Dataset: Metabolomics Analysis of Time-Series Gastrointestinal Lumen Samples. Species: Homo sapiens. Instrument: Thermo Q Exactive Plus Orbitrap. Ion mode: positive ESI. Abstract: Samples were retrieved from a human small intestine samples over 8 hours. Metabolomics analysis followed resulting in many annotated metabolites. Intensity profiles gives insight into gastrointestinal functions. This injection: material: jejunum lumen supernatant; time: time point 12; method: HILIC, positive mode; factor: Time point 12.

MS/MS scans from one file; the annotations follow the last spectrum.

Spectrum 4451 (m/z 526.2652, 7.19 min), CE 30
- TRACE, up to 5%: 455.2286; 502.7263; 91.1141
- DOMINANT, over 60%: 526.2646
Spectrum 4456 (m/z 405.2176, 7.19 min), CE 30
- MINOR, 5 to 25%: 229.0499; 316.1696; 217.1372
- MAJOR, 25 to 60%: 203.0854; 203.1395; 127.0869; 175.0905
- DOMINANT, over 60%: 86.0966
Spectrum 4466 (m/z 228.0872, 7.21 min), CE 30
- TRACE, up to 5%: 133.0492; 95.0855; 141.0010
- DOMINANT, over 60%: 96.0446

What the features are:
4451 (526.2652): C22H41KN5O7+; most likely C22H41N5O7 as [M+K]+. No structure assigned. Class: Carboxylic acids and derivatives. This ion alone may not settle the call.
Peaks:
- m/z 455.2286 C19H36KN4O6+
- m/z 526.2646 C22H41KN5O7+ precursor
4456 (405.2176): C17H33N4O5S+; most likely C17H32N4O5S as [M+H]+. No structure assigned. Class: Polypeptides.
Peaks:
- m/z 86.0966 C5H12N+
- m/z 127.0869 C6H11N2O+
- m/z 175.0905 C7H15N2OS+
- m/z 203.1395 C9H19N2O3+
- m/z 217.1372 C10H21N2OS+
- m/z 316.1696 C14H26N3O3S+
4466 (228.0872): Ion formula C10H14NO5+; adduct and structure open.
Candidates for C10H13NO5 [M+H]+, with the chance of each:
- O=c1ccn(C2OC(CO)C(O)C2O)cc1 (0.30)
- O=c1ccccn1C1OC(CO)C(O)C1O (0.20)
- something else (0.50)
Peaks:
- m/z 96.0446 C5H6NO+
- m/z 133.0492 C5H9O4+
